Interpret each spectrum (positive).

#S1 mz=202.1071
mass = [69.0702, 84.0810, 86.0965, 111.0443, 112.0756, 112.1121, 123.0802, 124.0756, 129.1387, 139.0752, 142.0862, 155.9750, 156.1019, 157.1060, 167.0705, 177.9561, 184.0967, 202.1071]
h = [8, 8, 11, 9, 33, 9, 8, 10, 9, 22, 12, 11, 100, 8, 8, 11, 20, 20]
annotation = ["C5H9+ (loss of C4H7NO4)", "C5H10N+ (loss of C4H6O4)", "C5H12N+ (loss of C4H4O4)", "C6H7O2+ (loss of C3H9NO2)", "C6H10NO+ (loss of C3H6O3)", "C7H14N+ (loss of C2H2O4)", "C8H11O+ (loss of CH5NO3)", "C7H10NO+ (loss of C2H6O3)", "", "C8H11O2+ (loss of CH5NO2)", "C7H12NO2+ (loss of C2H4O2)", "", "C8H14NO2+ (loss of CH2O2)", "", "C9H11O3+ (loss of H2O + NH3)", "", "C9H14NO3+ (loss of H2O)", "C9H16NO4+ precursor"]
What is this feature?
The ion is C9H16NO4+. Confidence 0.99. Retention 0.8 min.

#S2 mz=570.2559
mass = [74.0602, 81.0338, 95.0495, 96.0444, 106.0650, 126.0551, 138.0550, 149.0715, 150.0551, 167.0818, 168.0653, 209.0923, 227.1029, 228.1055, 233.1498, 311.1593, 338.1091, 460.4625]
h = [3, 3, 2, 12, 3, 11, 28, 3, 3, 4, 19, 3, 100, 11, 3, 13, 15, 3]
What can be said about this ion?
Unknown. Retention 1.0 min.

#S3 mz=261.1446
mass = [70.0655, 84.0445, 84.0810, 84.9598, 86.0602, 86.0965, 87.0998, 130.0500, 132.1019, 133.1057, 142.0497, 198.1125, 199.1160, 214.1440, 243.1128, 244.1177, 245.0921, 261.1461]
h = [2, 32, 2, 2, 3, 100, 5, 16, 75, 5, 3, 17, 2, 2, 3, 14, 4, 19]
annotation = ["", "C4H6NO+ (loss of C7H15NO4)", "", "", "C4H8NO+ (loss of C7H13NO4)", "C5H12N+ (loss of C6H9NO5)", "", "C5H8NO3+ (loss of C6H13NO2)", "C6H14NO2+ (loss of C5H7NO3)", "", "C6H8NO3+ (loss of C5H13NO2)", "C10H16NO3+ (loss of CH5NO2)", "", "", "", "C11H18NO5+ (loss of NH3)", "", "C11H21N2O5+ precursor"]
What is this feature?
gamma-Glutamylleucine, C11H20N2O5, [M+H]+, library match (level 2). SMILES CC(C)CC(NC(=O)CCC(N)C(=O)O)C(=O)O Isomers are not excluded. Compound class: Carboxylic acids and derivatives. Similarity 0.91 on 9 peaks. Retention 1.1 min.

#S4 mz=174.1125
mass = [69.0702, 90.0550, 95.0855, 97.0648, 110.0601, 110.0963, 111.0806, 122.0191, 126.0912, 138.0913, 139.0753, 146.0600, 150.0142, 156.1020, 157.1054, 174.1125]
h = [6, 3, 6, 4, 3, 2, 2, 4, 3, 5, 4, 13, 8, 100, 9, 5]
annotation = ["C5H9+ (loss of C3H7NO3)", "", "C7H11+ (loss of CH5NO3)", "C6H9O+ (loss of C2H7NO2)", "", "", "", "", "", "C8H12NO+ (loss of 2 H2O)", "", "", "", "C8H14NO2+ (loss of H2O)", "", "C8H16NO3+ precursor"]
Identity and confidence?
The ion is C8H16NO3+. Confidence 0.99. Retention 1.4 min.

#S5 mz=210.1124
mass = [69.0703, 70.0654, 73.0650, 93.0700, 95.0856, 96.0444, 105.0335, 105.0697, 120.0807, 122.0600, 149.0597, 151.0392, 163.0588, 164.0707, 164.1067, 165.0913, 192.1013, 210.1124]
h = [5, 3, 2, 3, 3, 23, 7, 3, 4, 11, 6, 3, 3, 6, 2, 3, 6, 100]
annotation = ["C5H9+ (loss of C6H7NO3)", "C4H8N+ (loss of C7H8O3)", "C4H9O+ (loss of C7H7NO2)", "C7H9+ (loss of C4H7NO3)", "C7H11+ (loss of C4H5NO3)", "C5H6NO+ (loss of C6H10O2)", "C7H5O+ (loss of C4H11NO2)", "C8H9+ (loss of C3H7NO3)", "C8H10N+ (loss of C3H6O3)", "C7H8NO+ (loss of C4H8O2)", "C9H9O2+ (loss of C2H7NO)", "C8H7O3+ (loss of C3H9N)", "", "C9H10NO2+ (loss of C2H6O)", "C10H14NO+ (loss of CH2O2)", "C10H13O2+ (loss of CH3NO)", "C11H14NO2+ (loss of H2O)", "C11H16NO3+ precursor"]
Identity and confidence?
The ion is C11H16NO3+. Confidence 1.00. Retention 1.5 min.

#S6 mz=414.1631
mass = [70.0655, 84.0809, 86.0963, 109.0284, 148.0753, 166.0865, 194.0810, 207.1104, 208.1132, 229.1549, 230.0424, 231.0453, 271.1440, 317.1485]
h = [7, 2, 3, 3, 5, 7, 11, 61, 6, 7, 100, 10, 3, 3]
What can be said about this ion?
Unassigned. Retention 1.6 min.

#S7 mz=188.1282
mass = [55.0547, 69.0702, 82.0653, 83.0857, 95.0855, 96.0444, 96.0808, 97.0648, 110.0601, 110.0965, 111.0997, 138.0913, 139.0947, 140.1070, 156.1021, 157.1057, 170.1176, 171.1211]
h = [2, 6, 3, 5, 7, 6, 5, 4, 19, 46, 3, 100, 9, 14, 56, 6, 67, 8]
annotation = ["", "C5H9+ (loss of C4H9NO3)", "", "C6H11+ (loss of C3H7NO3)", "C7H11+ (loss of C2H7NO3)", "C5H6NO+ (loss of C4H12O2)", "C6H10N+ (loss of C3H8O3)", "C6H9O+ (loss of C3H9NO2)", "C6H8NO+ (loss of C3H10O2)", "C7H12N+ (loss of C2H6O3)", "", "C8H12NO+ (loss of CH6O2)", "", "C8H14NO+ (loss of CH4O2)", "C8H14NO2+ (loss of CH4O)", "", "C9H16NO2+ (loss of H2O)", ""]
Which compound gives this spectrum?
C9H18NO3+; most likely C9H17NO3 as [M+H]+. No structure assigned. Confidence 0.99. Retention 1.9 min.

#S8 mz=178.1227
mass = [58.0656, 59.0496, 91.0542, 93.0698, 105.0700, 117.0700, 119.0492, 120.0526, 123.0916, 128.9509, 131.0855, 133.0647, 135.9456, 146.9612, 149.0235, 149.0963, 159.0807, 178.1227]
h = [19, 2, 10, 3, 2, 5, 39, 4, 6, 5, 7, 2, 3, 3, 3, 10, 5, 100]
annotation = ["C3H8N+ (loss of C8H8O)", "C3H7O+ (loss of C8H9N)", "C7H7+ (loss of C4H9NO)", "C7H9+ (loss of C4H7NO)", "C8H9+ (loss of C3H7NO)", "C9H9+ (loss of C2H7NO)", "C8H7O+ (loss of C3H9N)", "", "", "", "C10H11+ (loss of CH5NO)", "C9H9O+ (loss of C2H7N)", "", "", "", "C10H13O+ (loss of CH3N)", "", "C11H16NO+ precursor"]
What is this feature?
The ion is C11H16NO+. Confidence 1.00. Retention 2.1 min.
Candidates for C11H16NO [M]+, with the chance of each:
- 0.16 (2-formylphenyl)methyl-trimethylazanium, C[N+](C)(C)Cc1ccccc1C=O
- 0.09 trimethyl(phenacyl)azanium, C[N+](C)(C)CC(=O)c1ccccc1
- 0.06 (3-formylphenyl)methyl-trimethylazanium, C[N+](C)(C)Cc1cccc(C=O)c1
- 0.69 other

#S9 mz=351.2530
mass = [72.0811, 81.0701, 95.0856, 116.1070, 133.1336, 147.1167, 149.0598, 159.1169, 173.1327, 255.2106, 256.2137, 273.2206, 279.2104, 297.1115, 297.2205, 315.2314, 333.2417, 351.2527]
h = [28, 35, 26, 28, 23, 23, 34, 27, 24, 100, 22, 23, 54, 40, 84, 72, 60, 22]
annotation = ["", "C6H9+", "C7H11+", "", "", "C11H15+", "C9H9O2+", "C12H15+ (loss of C9H20O4)", "C13H17+ (loss of C8H18O4)", "C19H27+ (loss of C2H8O4)", "", "C19H29O+ (loss of C2H6O3)", "C21H27+ (loss of H8O4)", "", "C21H29O+ (loss of 3 H2O)", "C21H31O2+ (loss of 2 H2O)", "C21H33O3+ (loss of H2O)", "C21H35O4+ precursor"]
Best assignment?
The ion is best explained as C21H35O4+. Retention 2.2 min.

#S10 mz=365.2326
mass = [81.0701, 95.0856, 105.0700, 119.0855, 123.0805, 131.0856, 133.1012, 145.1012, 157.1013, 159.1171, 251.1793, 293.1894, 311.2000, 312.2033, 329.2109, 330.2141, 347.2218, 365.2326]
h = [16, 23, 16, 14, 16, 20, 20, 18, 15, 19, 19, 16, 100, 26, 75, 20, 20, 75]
annotation = ["", "C7H11+", "C8H9+", "C9H11+", "", "C10H11+", "C10H13+", "C11H13+", "C12H13+", "C12H15+", "", "C21H25O+ (loss of H8O4)", "C21H27O2+ (loss of 3 H2O)", "", "C21H29O3+ (loss of 2 H2O)", "", "", "C21H33O5+ precursor"]
Best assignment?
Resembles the [M+H-H2O]+ spectrum of 3alpha,6beta,7beta,12alpha-Tetrahydroxy-5beta-cholan-24-oic Acid (CC(CCC(=O)O)C1CCC2C3C(O)C(O)C4CC(O)CCC4(C)C3CC(O)C12C, m/z 407.2792); the precursor differs by -C3H6. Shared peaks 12, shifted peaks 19. That gives C21H33O5+. Treat the relationship as a lead only. Retention 2.2 min.

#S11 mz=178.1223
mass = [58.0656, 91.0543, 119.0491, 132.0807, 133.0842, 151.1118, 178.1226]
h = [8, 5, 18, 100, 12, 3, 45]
annotation = ["C3H8N+ (loss of C8H8O)", "C7H7+ (loss of C4H9NO)", "C8H7O+ (loss of C3H9N)", "C9H10N+ (loss of C2H6O)", "", "", "C11H16NO+ precursor"]
What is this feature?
The ion is C11H16NO+. Confidence 1.00. Retention 2.3 min.
Candidates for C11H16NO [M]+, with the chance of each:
- 0.40 trimethyl(phenacyl)azanium, C[N+](C)(C)CC(=O)c1ccccc1
- 0.27 (2-formylphenyl)methyl-trimethylazanium, C[N+](C)(C)Cc1ccccc1C=O
- 0.33 other

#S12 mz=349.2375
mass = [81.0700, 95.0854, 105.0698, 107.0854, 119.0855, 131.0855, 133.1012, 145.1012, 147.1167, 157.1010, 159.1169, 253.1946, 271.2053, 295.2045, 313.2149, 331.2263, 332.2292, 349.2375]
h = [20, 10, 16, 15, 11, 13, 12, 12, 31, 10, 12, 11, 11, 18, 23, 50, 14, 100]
annotation = ["C6H9+", "C7H11+", "C8H9+", "C8H11+", "C9H11+", "C10H11+", "C10H13+", "C11H13+", "C11H15+", "C12H13+ (loss of C9H20O4)", "C12H15+ (loss of C9H18O4)", "", "C19H27O+ (loss of C2H6O3)", "C21H27O+ (loss of 3 H2O)", "C21H29O2+ (loss of 2 H2O)", "C21H31O3+ (loss of H2O)", "", "C21H33O4+ precursor"]
Which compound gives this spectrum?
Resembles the [M+H]+ spectrum of Alfaxalone (CC(=O)C1CCC2C3CCC4CC(O)CCC4(C)C3C(=O)CC12C, m/z 333.2424); the precursor differs by +O. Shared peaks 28, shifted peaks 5. Formula C21H32O4, [M+H]+. The scaffold is a hypothesis. Retention 2.5 min.

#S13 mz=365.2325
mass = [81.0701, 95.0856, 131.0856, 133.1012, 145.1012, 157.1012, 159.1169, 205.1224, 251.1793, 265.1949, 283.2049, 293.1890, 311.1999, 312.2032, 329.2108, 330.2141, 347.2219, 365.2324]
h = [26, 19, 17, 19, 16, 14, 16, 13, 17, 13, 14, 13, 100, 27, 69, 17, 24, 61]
annotation = ["C6H9+", "C7H11+", "C10H11+", "C10H13+", "C11H13+", "C12H13+", "C12H15+", "", "C19H23+ (loss of C2H10O5)", "C20H25+ (loss of CH8O5)", "", "C21H25O+ (loss of H8O4)", "C21H27O2+ (loss of 3 H2O)", "", "C21H29O3+ (loss of 2 H2O)", "", "C21H31O4+ (loss of H2O)", "C21H33O5+ precursor"]
Which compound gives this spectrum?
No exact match. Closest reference: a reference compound, CC(CCC(=O)O)C1CCC2C3C(=O)C(O)C4CC(O)CCC4(C)C3CCC12C ([M+H]+ 407.2792), shifted by -42.0470 (-C3H6). 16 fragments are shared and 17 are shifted. Ion C21H33O5+, neutral C21H32O5. The formula is firmer than the structure. Retention 2.6 min.

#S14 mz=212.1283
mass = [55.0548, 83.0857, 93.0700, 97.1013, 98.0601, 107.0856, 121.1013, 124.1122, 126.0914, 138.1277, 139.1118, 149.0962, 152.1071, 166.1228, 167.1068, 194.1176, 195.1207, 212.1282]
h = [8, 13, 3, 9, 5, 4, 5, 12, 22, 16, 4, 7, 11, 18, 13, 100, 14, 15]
annotation = ["C4H7+ (loss of C7H11NO3)", "C6H11+ (loss of C5H7NO3)", "", "C7H13+ (loss of C4H5NO3)", "C5H8NO+ (loss of C6H10O2)", "", "C9H13+ (loss of C2H5NO3)", "C8H14N+ (loss of C3H4O3)", "C7H12NO+ (loss of C4H6O2)", "C9H16N+ (loss of C2H2O3)", "", "C10H13O+ (loss of CH5NO2)", "C9H14NO+ (loss of C2H4O2)", "C10H16NO+ (loss of CH2O2)", "C10H15O2+ (loss of CH3NO)", "C11H16NO2+ (loss of H2O)", "", "C11H18NO3+ precursor"]
Best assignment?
The ion is C11H18NO3+. Confidence 1.00. Retention 2.6 min.

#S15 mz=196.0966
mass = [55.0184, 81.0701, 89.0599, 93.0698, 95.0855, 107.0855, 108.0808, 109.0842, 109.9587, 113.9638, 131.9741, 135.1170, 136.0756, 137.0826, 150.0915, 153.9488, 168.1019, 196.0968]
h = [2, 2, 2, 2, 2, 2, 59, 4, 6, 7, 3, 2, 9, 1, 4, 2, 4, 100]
annotation = ["", "", "", "", "", "", "C7H10N+ (loss of C3H4O3)", "", "", "", "", "", "C8H10NO+ (loss of C2H4O2)", "", "C9H12NO+ (loss of CH2O2)", "", "C9H14NO2+ (loss of CO)", "C10H14NO3+ precursor"]
Identity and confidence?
C10H14NO3+; most likely C10H13NO3 as [M+H]+. No structure assigned. Confidence 0.95. Retention 2.6 min.

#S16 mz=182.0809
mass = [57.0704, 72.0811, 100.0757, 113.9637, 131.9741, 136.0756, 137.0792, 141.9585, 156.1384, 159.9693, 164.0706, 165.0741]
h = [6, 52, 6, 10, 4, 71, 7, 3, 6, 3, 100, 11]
annotation = ["C4H9+ (loss of C5H3NO3)", "", "C5H10NO+ (loss of C4H2O2)", "", "", "C8H10NO+ (loss of CH2O2)", "", "", "", "", "C9H10NO2+ (loss of H2O)", ""]
Annotation?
The ion is C9H12NO3+. Confidence 0.99. Retention 2.9 min.

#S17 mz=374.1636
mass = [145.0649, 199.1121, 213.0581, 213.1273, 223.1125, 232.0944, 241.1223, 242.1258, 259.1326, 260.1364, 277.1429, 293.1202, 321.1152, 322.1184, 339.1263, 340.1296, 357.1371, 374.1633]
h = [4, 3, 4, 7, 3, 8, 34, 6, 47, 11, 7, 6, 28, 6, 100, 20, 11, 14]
annotation = ["", "", "C10H13O3S+ (loss of C7H15NO3)", "C15H17O+ (loss of C2H11NO5S)", "", "", "C16H17O2+ (loss of CH11NO4S)", "", "C16H19O3+ (loss of CH9NO3S)", "", "C16H21O4+ (loss of CH7NO2S)", "C16H21O3S+ (loss of CH7NO3)", "C17H21O4S+ (loss of 2 H2O + NH3)", "", "C17H23O5S+ (loss of H2O + NH3)", "", "C17H25O6S+ (loss of NH3)", "C17H28NO6S+ precursor"]
What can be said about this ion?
C17H28NO6S+; most likely C17H24O6S as [M+NH4]+. No structure assigned. Confidence 0.97. Retention 2.9 min.

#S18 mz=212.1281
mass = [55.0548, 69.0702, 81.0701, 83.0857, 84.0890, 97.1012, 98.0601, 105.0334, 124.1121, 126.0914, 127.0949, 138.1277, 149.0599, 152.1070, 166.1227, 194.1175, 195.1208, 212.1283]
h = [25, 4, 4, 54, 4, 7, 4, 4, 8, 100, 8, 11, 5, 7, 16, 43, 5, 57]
annotation = ["C4H7+ (loss of C7H11NO3)", "", "", "C6H11+ (loss of C5H7NO3)", "", "C7H13+ (loss of C4H5NO3)", "C5H8NO+ (loss of C6H10O2)", "", "C8H14N+ (loss of C3H4O3)", "C7H12NO+ (loss of C4H6O2)", "", "C9H16N+ (loss of C2H2O3)", "C9H9O2+ (loss of C2H9NO)", "C9H14NO+ (loss of C2H4O2)", "C10H16NO+ (loss of CH2O2)", "C11H16NO2+ (loss of H2O)", "", "C11H18NO3+ precursor"]
Annotation?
The ion is C11H18NO3+. Confidence 1.00. Retention 2.9 min.

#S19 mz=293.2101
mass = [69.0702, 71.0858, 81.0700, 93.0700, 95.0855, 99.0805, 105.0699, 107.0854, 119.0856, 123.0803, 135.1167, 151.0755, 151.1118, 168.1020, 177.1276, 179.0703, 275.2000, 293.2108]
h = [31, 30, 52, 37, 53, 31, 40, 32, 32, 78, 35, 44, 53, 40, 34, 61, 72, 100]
annotation = ["C5H9+", "C5H11+", "C6H9+", "C7H9+", "C7H11+ (loss of C11H18O3)", "C6H11O+ (loss of C12H18O2)", "C8H9+ (loss of C10H20O3)", "C8H11+ (loss of C10H18O3)", "C9H11+ (loss of C9H18O3)", "C8H11O+ (loss of C10H18O2)", "C10H15+ (loss of C8H14O3)", "C9H11O2+ (loss of C9H18O)", "C10H15O+ (loss of C8H14O2)", "", "C12H17O+ (loss of C6H12O2)", "C10H11O3+ (loss of C8H18)", "C18H27O2+ (loss of H2O)", "C18H29O3+ precursor"]
What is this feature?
The ion is C18H29O3+. Likely class: Fatty Acyls. Confidence 1.00. Retention 3.0 min.

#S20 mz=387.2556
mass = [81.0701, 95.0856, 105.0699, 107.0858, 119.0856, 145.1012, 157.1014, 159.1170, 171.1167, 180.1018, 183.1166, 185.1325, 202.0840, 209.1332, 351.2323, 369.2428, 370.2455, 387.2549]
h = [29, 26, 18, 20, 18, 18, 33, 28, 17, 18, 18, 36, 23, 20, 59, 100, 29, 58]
annotation = ["C6H9+", "C7H11+", "C8H9+", "C8H11+", "C9H11+", "C11H13+", "C12H13+", "C12H15+", "C13H15+", "", "C14H15+", "C14H17+", "", "C16H17+ (loss of C8H18O4)", "C24H31O2+ (loss of 2 H2O)", "C24H33O3+ (loss of H2O)", "", "C24H35O4+ precursor"]
Identity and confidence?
The ion is C24H35O4+. Likely class: Steroids and steroid derivatives. Confidence 1.00. Retention 3.0 min.

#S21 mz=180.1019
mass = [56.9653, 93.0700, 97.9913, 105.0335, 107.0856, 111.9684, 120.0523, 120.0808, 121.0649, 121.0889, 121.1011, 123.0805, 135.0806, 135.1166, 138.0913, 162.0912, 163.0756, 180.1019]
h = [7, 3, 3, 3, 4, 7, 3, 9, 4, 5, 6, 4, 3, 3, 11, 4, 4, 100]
annotation = ["", "C7H9+ (loss of C3H5NO2)", "", "C7H5O+ (loss of C3H9NO)", "C8H11+ (loss of C2H3NO2)", "", "", "C8H10N+ (loss of C2H4O2)", "C8H9O+ (loss of C2H5NO)", "C8H11N+•", "C9H13+ (loss of CHNO2)", "C8H11O+ (loss of C2H3NO)", "C9H11O+ (loss of CH3NO)", "", "C8H12NO+ (loss of C2H2O)", "C10H12NO+ (loss of H2O)", "C10H11O2+ (loss of NH3)", "C10H14NO2+ precursor"]
Which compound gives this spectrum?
The ion is C10H14NO2+. Possibly formed in the source. Confidence 0.99. Retention 3.0 min.

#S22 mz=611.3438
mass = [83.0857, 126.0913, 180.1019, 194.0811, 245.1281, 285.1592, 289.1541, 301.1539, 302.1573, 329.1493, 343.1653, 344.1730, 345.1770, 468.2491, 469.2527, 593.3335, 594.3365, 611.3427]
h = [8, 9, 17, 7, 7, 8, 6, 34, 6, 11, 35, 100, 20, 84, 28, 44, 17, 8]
annotation = ["C6H11+", "C7H12NO+", "C10H14NO2+", "C10H12NO3+", "C14H17N2O2+", "C17H21N2O2+", "C16H21N2O3+", "C17H21N2O3+", "", "C18H21N2O4+", "C19H23N2O4+", "C19H24N2O4+•", "", "C26H34N3O5+ (loss of C7H13NO2)", "", "C33H45N4O6+ (loss of H2O)", "", "C33H47N4O7+ precursor"]
What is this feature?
C33H47N4O7+; most likely C33H46N4O7 as [M+H]+. No structure assigned. Likely class: Tetrapyrroles and derivatives. Confidence 0.97. Retention 3.1 min.

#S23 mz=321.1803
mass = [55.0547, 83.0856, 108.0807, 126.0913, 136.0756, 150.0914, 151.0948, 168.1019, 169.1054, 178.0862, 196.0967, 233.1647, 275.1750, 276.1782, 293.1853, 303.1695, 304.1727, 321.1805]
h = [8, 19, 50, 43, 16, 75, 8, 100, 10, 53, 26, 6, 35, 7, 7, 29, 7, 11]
annotation = ["C4H7+", "C6H11+", "C7H10N+", "C7H12NO+ (loss of C10H13NO3)", "C8H10NO+ (loss of C9H15NO3)", "C9H12NO+ (loss of C8H13NO3)", "", "C9H14NO2+ (loss of C8H11NO2)", "", "C10H12NO2+ (loss of C7H13NO2)", "C10H14NO3+ (loss of C7H11NO)", "C14H21N2O+ (loss of C3H4O3)", "C16H23N2O2+ (loss of CH2O2)", "", "C16H25N2O3+ (loss of CO)", "C17H23N2O3+ (loss of H2O)", "", "C17H25N2O4+ precursor"]
Best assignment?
The ion is C17H25N2O4+. Confidence 1.00. Retention 3.1 min.

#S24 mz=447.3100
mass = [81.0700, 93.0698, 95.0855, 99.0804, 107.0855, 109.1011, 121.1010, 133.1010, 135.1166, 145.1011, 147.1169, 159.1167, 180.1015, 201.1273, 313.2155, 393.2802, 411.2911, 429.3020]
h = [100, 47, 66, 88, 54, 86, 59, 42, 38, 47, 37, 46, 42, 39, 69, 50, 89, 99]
annotation = ["C6H9+", "C7H9+", "C7H11+", "C6H11O+", "C8H11+", "C8H13+", "C9H13+", "C10H13+", "C10H15+", "C11H13+", "C11H15+", "C12H15+", "", "C14H17O+", "C21H29O2+ (loss of C6H14O3)", "C27H37O2+ (loss of 3 H2O)", "C27H39O3+ (loss of 2 H2O)", "C27H41O4+ (loss of H2O)"]
Annotation?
The ion is C27H43O5+. Likely class: Steroids and steroid derivatives. Confidence 1.00. Retention 3.2 min.

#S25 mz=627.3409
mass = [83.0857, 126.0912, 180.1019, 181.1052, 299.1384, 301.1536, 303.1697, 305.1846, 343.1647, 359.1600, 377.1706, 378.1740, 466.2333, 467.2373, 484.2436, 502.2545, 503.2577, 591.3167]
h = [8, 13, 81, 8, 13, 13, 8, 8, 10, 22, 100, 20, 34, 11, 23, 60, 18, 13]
annotation = ["C6H11+", "C7H12NO+", "C10H14NO2+", "", "C17H19N2O3+", "C17H21N2O3+", "C17H23N2O3+", "C17H25N2O3+", "C19H23N2O4+", "C19H23N2O5+", "C19H25N2O6+", "", "C26H32N3O5+ (loss of C7H15NO3)", "", "C26H34N3O6+ (loss of C7H13NO2)", "C26H36N3O7+ (loss of C7H11NO)", "", "C33H43N4O6+ (loss of 2 H2O)"]
What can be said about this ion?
C33H47N4O8+; most likely C33H46N4O8 as [M+H]+. No structure assigned. Likely class: Tetrapyrroles and derivatives. Confidence 0.96. Retention 3.3 min.

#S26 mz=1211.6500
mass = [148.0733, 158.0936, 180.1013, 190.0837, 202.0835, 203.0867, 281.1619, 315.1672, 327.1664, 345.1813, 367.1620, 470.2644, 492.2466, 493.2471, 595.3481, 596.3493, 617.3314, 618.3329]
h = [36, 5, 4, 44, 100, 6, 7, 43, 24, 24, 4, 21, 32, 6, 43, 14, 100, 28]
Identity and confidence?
No confident match or formula. Retention 3.3 min.

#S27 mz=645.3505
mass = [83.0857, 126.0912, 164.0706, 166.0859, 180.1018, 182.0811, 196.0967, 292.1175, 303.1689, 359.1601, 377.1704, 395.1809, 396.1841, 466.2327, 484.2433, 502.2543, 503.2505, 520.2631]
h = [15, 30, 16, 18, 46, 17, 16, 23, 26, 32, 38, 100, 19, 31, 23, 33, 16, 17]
annotation = ["C6H11+", "C7H12NO+", "C9H10NO2+", "C9H12NO2+", "C10H14NO2+", "C9H12NO3+", "C10H14NO3+", "C15H18NO5+", "C17H23N2O3+", "C19H23N2O5+", "C19H25N2O6+", "C19H27N2O7+", "", "C26H32N3O5+ (loss of C7H17NO4)", "C26H34N3O6+ (loss of C7H15NO3)", "C26H36N3O7+ (loss of C7H13NO2)", "", "C26H38N3O8+ (loss of C7H11NO)"]
What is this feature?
The ion is C33H49N4O9+. This ion alone may not settle the call. Confidence 0.96. Retention 3.3 min.

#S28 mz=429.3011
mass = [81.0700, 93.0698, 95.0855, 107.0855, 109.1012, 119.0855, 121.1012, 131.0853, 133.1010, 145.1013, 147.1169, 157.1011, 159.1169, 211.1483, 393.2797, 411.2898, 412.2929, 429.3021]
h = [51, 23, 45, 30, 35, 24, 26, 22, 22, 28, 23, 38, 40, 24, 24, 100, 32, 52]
annotation = ["C6H9+", "C7H9+", "C7H11+", "C8H11+", "C8H13+", "C9H11+", "C9H13+", "C10H11+", "C10H13+", "C11H13+", "C11H15+", "C12H13+", "C12H15+", "C16H19+", "C27H37O2+ (loss of 2 H2O)", "C27H39O3+ (loss of H2O)", "", "C27H41O4+ precursor"]
Annotation?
The ion is C27H41O4+. Likely class: Steroids and steroid derivatives. Confidence 1.00. Retention 3.3 min.

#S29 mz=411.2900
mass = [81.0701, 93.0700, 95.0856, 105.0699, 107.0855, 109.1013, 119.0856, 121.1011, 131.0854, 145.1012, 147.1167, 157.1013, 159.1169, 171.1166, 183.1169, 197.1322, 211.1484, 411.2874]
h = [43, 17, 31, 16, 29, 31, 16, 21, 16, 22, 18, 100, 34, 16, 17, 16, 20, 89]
annotation = ["C6H9+", "C7H9+", "C7H11+", "C8H9+", "C8H11+", "C8H13+", "C9H11+", "C9H13+", "C10H11+", "C11H13+", "C11H15+", "C12H13+", "C12H15+", "C13H15+", "C14H15+", "C15H17+", "C16H19+", "C27H39O3+ precursor"]
What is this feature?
The ion is C27H39O3+. Likely class: Steroids and steroid derivatives. Confidence 1.00. Retention 3.4 min.

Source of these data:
Sample origin: Rattus norvegicus
MS platform: Q Exactive
Material: feces
Data set: ONR RatStudy
